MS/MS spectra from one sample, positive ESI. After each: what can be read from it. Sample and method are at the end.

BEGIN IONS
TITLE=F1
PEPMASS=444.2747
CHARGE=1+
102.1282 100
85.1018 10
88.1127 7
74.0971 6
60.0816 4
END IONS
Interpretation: Level 4: C26H38NO5+. Retention time: 2.5 min. Energy setting: 30.
Fragment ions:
  102.1282 = C6H16N+
  88.1127 = C5H14N+
  85.1018 = C6H13+
  74.0971 = C4H12N+

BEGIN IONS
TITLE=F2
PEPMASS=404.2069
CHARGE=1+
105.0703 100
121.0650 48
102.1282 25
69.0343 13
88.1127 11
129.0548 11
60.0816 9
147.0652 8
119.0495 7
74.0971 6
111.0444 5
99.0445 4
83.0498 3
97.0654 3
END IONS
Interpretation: Ion formula C22H30NO6+; adduct and structure open. Retention time: 2.0 min. Energy setting: 30.
Fragment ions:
  147.0652 = C6H11O4+
  129.0548 = C6H9O3+
  121.0650 = C8H9O+
  119.0495 = C8H7O+
  111.0444 = C6H7O2+
  105.0703 = C8H9+
  99.0445 = C5H7O2+
  69.0343 = C4H5O+

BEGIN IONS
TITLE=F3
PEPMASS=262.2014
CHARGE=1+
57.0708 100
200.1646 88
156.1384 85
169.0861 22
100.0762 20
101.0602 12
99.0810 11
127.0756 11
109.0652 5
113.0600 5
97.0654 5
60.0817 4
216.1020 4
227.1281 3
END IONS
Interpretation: Ion formula C13H28NO4+; adduct and structure open. Retention time: 2.3 min. Energy setting: 30.
Fragment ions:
  200.1646 = C11H22NO2+ loss of C2H6O2
  156.1384 = C9H18NO+
  127.0756 = C7H11O2+
  113.0600 = C6H9O2+
  109.0652 = C7H9O+
  101.0602 = C5H9O2+
  100.0762 = C5H10NO+
  99.0810 = C6H11O+
  97.0654 = C6H9O+
  57.0708 = C4H9+

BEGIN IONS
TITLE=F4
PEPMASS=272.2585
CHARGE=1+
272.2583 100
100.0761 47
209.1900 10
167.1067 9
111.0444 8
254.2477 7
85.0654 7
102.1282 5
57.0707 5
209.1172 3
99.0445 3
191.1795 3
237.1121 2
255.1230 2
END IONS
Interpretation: Ion formula C16H34NO2+; adduct and structure open. Retention time: 2.6 min. Energy setting: 30.
Fragment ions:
  272.2583 = precursor
  254.2477 = C16H32NO+ loss of H2O
  209.1900 = C14H25O+ loss of C2H9NO
  191.1795 = C14H23+ loss of C2H11NO2
  99.0445 = C5H7O2+
  85.0654 = C5H9O+
  57.0707 = C4H9+

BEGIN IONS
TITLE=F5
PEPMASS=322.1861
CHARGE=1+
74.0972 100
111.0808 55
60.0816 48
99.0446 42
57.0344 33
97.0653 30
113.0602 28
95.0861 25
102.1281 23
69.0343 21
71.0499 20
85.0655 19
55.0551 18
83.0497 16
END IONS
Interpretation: No annotation. Retention time: 2.3 min. Energy setting: 30.

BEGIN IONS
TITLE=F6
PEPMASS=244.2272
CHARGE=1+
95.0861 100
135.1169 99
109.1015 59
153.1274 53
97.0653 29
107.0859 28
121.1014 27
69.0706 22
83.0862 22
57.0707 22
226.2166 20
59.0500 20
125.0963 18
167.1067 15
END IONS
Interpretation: Ion formula C14H30NO2+; adduct and structure open. Retention time: 2.4 min. Energy setting: 30.
Fragment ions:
  226.2166 = C14H28NO+ loss of H2O
  125.0963 = C8H13O+
  121.1014 = C9H13+
  109.1015 = C8H13+
  107.0859 = C8H11+
  97.0653 = C6H9O+
  95.0861 = C7H11+
  83.0862 = C6H11+
  69.0706 = C5H9+
  59.0500 = C3H7O+
  57.0707 = C4H9+

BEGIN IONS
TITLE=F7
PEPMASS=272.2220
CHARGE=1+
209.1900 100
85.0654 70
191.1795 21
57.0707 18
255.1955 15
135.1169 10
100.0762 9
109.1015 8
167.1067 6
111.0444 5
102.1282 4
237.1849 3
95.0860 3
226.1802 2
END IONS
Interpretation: Ion formula C15H30NO3+; adduct and structure open. Retention time: 2.4 min. Energy setting: 30.
Fragment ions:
  255.1955 = C15H27O3+ loss of NH3
  209.1900 = C14H25O+ loss of CH5NO2
  191.1795 = C14H23+ loss of CH7NO3
  135.1169 = C10H15+
  111.0444 = C6H7O2+
  109.1015 = C8H13+
  100.0762 = C5H10NO+
  85.0654 = C5H9O+
  57.0707 = C4H9+

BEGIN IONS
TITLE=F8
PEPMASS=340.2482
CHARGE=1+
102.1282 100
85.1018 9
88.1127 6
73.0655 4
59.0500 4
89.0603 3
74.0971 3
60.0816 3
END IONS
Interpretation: Ion formula C19H34NO4+; adduct and structure open. Retention time: 2.1 min. Energy setting: 30.
Fragment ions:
  85.1018 = C6H13+
  73.0655 = C4H9O+
  59.0500 = C3H7O+

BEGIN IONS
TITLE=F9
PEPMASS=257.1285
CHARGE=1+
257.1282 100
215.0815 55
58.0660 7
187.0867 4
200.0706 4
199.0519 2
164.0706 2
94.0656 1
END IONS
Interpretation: Ion formula C15H17N2O2+; adduct and structure open. Retention time: 2.0 min. Energy setting: 30.
Fragment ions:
  257.1282 = precursor
  215.0815 = C12H11N2O2+ loss of C3H6
  200.0706 = C12H10NO2+ loss of C3H7N
  187.0867 = C11H11N2O+ loss of C4H6O
  58.0660 = C3H8N+

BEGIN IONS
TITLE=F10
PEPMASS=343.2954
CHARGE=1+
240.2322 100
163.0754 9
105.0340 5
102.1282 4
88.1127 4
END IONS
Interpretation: Ion formula C19H39N2O3+; adduct and structure open. Likely class: Carboxylic acids and derivatives. Retention time: 2.5 min. Energy setting: 30.
Fragment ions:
  240.2322 = C15H30NO+
  163.0754 = C10H11O2+
  105.0340 = C7H5O+

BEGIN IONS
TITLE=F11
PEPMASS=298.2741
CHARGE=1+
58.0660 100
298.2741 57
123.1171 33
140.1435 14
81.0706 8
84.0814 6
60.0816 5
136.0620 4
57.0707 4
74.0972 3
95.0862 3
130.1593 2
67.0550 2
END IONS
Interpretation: Ion formula C18H36NO2+; adduct and structure open. Retention time: 2.3 min. Energy setting: 30.
Fragment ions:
  298.2741 = precursor
  140.1435 = C9H18N+
  123.1171 = C9H15+
  84.0814 = C5H10N+
  81.0706 = C6H9+
  60.0816 = C3H10N+
  58.0660 = C3H8N+

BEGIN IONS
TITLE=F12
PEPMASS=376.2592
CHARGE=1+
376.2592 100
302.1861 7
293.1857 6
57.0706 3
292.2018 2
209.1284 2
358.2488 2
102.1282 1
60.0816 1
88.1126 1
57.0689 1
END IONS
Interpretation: Ion formula C21H34N3O3+; adduct and structure open. Retention time: 2.1 min. Energy setting: 30.
Fragment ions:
  376.2592 = precursor
  358.2488 = C21H32N3O2+ loss of H2O
  302.1861 = C17H24N3O2+ loss of C4H10O
  293.1857 = C16H25N2O3+ loss of C5H9N
  292.2018 = C16H26N3O2+ loss of C5H8O
  209.1284 = C11H17N2O2+
  102.1282 = C6H16N+
  88.1126 = C5H14N+
  60.0816 = C3H10N+
  57.0706 = C4H9+
  57.0689 = C4H9+

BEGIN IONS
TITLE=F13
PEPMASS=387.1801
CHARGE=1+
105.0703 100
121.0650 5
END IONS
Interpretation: Ion formula C22H27O6+; adduct and structure open. Retention time: 2.1 min. Energy setting: 30.
Fragment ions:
  121.0650 = C8H9O+
  105.0703 = C8H9+

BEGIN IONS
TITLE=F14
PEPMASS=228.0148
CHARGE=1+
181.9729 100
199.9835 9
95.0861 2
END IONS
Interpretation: Ion C9H10NO2S2+, likely [M+H]+ of C9H9NO2S2; structure open. Retention time: 2.2 min. Energy setting: 30.
Fragment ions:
  199.9835 = C7H6NO2S2+ loss of C2H4
  181.9729 = C7H4NOS2+ loss of C2H6O

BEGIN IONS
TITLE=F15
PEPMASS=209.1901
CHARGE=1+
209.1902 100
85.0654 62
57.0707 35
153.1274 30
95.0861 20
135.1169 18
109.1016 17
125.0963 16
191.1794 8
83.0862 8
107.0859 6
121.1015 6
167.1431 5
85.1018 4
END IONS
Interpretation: Ion formula C14H25O+; adduct and structure open. Retention time: 2.4 min. Energy setting: 30.
Fragment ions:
  209.1902 = precursor
  191.1794 = C14H23+ loss of H2O
  167.1431 = C11H19O+ loss of C3H6
  153.1274 = C10H17O+ loss of C4H8
  135.1169 = C10H15+ loss of C4H10O
  125.0963 = C8H13O+ loss of C6H12
  121.1015 = C9H13+ loss of C5H12O
  109.1016 = C8H13+
  107.0859 = C8H11+
  95.0861 = C7H11+
  85.1018 = C6H13+
  85.0654 = C5H9O+
  83.0862 = C6H11+
  57.0707 = C4H9+

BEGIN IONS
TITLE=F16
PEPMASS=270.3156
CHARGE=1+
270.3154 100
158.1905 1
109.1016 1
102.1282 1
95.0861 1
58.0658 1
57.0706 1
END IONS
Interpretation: Ion formula C18H40N+; adduct and structure open. Retention time: 2.3 min. Energy setting: 30.
Fragment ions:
  270.3154 = precursor
  158.1905 = C10H24N+
  102.1282 = C6H16N+
  58.0658 = C3H8N+
  57.0706 = C4H9+

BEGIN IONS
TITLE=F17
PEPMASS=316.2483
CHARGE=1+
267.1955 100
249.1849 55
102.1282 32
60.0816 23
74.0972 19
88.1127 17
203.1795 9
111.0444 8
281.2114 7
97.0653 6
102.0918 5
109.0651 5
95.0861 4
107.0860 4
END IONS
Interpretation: Ion formula C17H34NO4+; adduct and structure open. Retention time: 2.3 min. Energy setting: 30.
Fragment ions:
  281.2114 = C17H29O3+ loss of H2O + NH3
  267.1955 = C16H27O3+ loss of CH7NO
  249.1849 = C16H25O2+ loss of CH9NO2
  203.1795 = C15H23+
  111.0444 = C6H7O2+
  109.0651 = C7H9O+
  107.0860 = C8H11+
  97.0653 = C6H9O+
  95.0861 = C7H11+

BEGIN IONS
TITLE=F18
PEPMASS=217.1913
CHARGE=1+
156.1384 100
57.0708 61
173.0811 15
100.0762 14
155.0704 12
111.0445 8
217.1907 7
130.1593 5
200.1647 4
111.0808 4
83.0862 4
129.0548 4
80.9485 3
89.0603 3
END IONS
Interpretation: Ion C11H25N2O2+, likely [M+H]+ of C11H24N2O2; structure open. Retention time: 2.2 min. Energy setting: 30.
Fragment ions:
  217.1907 = precursor
  200.1647 = C11H22NO2+ loss of NH3
  156.1384 = C9H18NO+ loss of C2H7NO
  130.1593 = C8H20N+ loss of C3H5NO2
  111.0808 = C7H11O+
  111.0445 = C6H7O2+
  100.0762 = C5H10NO+
  57.0708 = C4H9+

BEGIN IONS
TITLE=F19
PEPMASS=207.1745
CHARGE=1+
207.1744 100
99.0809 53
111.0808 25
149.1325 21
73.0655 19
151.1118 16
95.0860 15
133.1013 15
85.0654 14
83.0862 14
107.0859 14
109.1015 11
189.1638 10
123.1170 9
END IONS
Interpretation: Ion formula C14H23O+; adduct and structure open. Retention time: 2.1 min. Energy setting: 30.
Fragment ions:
  207.1744 = precursor
  189.1638 = C14H21+ loss of H2O
  151.1118 = C10H15O+ loss of C4H8
  149.1325 = C11H17+ loss of C3H6O
  133.1013 = C10H13+ loss of C4H10O
  123.1170 = C9H15+ loss of C5H8O
  111.0808 = C7H11O+ loss of C7H12
  109.1015 = C8H13+ loss of C6H10O
  107.0859 = C8H11+
  99.0809 = C6H11O+
  95.0860 = C7H11+
  85.0654 = C5H9O+
  83.0862 = C6H11+
  73.0655 = C4H9O+

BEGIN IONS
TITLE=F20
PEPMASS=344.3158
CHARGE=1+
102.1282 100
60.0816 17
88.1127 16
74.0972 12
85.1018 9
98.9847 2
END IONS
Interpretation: Ion formula C20H42NO3+; adduct and structure open. Likely class: Fatty Acyls. Retention time: 2.2 min. Energy setting: 30.
Fragment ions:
  85.1018 = C6H13+

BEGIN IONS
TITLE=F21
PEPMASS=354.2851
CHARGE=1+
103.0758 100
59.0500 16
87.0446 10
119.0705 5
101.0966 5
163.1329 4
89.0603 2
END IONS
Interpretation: Ion C17H40NO6+, likely [M+NH4]+ of C17H36O6; structure open. Retention time: 2.4 min. Energy setting: 30.
Possible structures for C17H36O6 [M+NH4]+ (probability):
  CCCCOCCOCCOCOCCOCCOCCCC 0.42
  other 0.58
Fragment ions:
  119.0705 = C5H11O3+
  103.0758 = C5H11O2+
  101.0966 = C6H13O+
  87.0446 = C4H7O2+
  59.0500 = C3H7O+

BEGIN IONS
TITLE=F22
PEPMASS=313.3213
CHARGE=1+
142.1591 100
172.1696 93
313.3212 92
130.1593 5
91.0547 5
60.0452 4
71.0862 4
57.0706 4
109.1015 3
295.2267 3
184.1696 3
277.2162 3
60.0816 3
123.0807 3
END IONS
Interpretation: Ion C19H41N2O+, likely [M+H]+ of C19H40N2O; structure open. Likely class: Carboxylic acids and derivatives. Retention time: 2.3 min. Energy setting: 30.
Possible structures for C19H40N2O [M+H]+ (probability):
  CCCCCCCCNCCC(=O)NCCCCCCCC (in silico) 0.10
  other 0.90
Fragment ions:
  313.3212 = precursor
  172.1696 = C10H22NO+
  142.1591 = C9H20N+
  130.1593 = C8H20N+
  91.0547 = C7H7+
  71.0862 = C5H11+
  60.0452 = C2H6NO+

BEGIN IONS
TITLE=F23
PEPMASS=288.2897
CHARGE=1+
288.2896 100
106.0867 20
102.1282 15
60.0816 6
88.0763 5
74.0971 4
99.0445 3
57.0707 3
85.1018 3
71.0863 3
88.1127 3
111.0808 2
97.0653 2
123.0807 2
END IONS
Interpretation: Ion formula C17H38NO2+; adduct and structure open. Retention time: 2.4 min. Energy setting: 30.
Fragment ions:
  288.2896 = precursor
  111.0808 = C7H11O+
  97.0653 = C6H9O+
  85.1018 = C6H13+
  71.0863 = C5H11+
  57.0707 = C4H9+

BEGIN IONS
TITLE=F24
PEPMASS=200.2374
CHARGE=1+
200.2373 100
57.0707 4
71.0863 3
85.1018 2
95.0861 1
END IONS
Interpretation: Ion formula C13H30N+; adduct and structure open. Likely class: Organonitrogen compounds. Retention time: 2.4 min. Energy setting: 30.
Fragment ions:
  200.2373 = precursor
  85.1018 = C6H13+
  71.0863 = C5H11+
  57.0707 = C4H9+

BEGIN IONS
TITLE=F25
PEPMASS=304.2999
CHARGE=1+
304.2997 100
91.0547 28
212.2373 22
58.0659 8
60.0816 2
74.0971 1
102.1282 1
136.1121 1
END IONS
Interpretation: [M]+ of C21H38N: Benzododecinium, CCCCCCCCCCCC[N+](C)(C)Cc1ccccc1, or an isomer much like it. Likely class: Benzene and substituted derivatives. Retention time: 2.4 min. Energy setting: 30.
Possible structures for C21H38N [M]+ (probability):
  Benzododecinium, CCCCCCCCCCCC[N+](C)(C)Cc1ccccc1 0.48
  other 0.52
Fragment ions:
  304.2997 = precursor
  212.2373 = C14H30N+ loss of C7H8
  91.0547 = C7H7+
  60.0816 = C3H10N+
  58.0659 = C3H8N+

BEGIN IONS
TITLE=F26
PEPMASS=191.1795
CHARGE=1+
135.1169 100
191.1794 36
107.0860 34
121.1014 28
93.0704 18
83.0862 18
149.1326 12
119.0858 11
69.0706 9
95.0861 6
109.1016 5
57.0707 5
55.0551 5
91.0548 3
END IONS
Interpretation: Ion formula C14H23+; adduct and structure open. Retention time: 2.5 min. Energy setting: 30.
Fragment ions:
  191.1794 = precursor
  149.1326 = C11H17+ loss of C3H6
  135.1169 = C10H15+ loss of C4H8
  121.1014 = C9H13+ loss of C5H10
  119.0858 = C9H11+ loss of C5H12
  109.1016 = C8H13+ loss of C6H10
  107.0860 = C8H11+ loss of C6H12
  95.0861 = C7H11+ loss of C7H12
  93.0704 = C7H9+ loss of C7H14
  83.0862 = C6H11+
  69.0706 = C5H9+
  57.0707 = C4H9+
  55.0551 = C4H7+

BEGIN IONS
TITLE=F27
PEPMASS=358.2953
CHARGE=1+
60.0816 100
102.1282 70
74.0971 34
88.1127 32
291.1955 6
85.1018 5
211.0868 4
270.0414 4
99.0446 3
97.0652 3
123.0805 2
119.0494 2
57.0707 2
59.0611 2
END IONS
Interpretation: Ion formula C20H40NO4+; adduct and structure open. Retention time: 2.4 min. Energy setting: 30.
Fragment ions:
  85.1018 = C6H13+

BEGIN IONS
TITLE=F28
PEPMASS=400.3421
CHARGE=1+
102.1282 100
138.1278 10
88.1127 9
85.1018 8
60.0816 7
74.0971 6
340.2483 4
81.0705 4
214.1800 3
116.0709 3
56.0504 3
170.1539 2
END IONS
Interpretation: Ion formula C23H46NO4+; adduct and structure open. Retention time: 2.4 min. Energy setting: 30.
Fragment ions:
  138.1278 = C9H16N+
  102.1282 = C6H16N+
  88.1127 = C5H14N+
  85.1018 = C6H13+
  74.0971 = C4H12N+
  60.0816 = C3H10N+

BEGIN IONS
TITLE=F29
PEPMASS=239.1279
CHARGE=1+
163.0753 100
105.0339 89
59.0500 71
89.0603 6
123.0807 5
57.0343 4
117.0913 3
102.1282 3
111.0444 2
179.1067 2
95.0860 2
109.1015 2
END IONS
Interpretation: Ion C13H19O4+, likely [M+H]+ of C13H18O4; structure open. Likely class: Benzene and substituted derivatives. Retention time: 2.0 min. Energy setting: 30.
Possible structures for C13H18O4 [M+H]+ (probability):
  1-(2-hydroxypropoxy)propan-2-yl benzoate, CC(O)COCC(C)OC(=O)c1ccccc1 0.10
  other 0.90
Fragment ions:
  163.0753 = C10H11O2+ loss of C3H8O2
  123.0807 = C8H11O+
  105.0339 = C7H5O+
  89.0603 = C4H9O2+
  59.0500 = C3H7O+

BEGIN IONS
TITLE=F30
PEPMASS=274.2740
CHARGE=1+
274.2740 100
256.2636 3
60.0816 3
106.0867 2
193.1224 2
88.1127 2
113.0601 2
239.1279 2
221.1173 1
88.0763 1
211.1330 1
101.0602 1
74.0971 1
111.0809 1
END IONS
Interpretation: Ion formula C16H36NO2+; adduct and structure open. Likely class: Fatty Acyls. Retention time: 2.3 min. Energy setting: 30.
Fragment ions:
  274.2740 = precursor
  256.2636 = C16H34NO+ loss of H2O
  111.0809 = C7H11O+
  101.0602 = C5H9O2+

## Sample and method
Sample origin: Homo sapiens
MS platform: Thermo Q Exactive Orbitrap
Material: pancreatic cancer cells
Extract: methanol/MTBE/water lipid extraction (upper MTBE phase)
Strain: MiaPaCa-2
Sample: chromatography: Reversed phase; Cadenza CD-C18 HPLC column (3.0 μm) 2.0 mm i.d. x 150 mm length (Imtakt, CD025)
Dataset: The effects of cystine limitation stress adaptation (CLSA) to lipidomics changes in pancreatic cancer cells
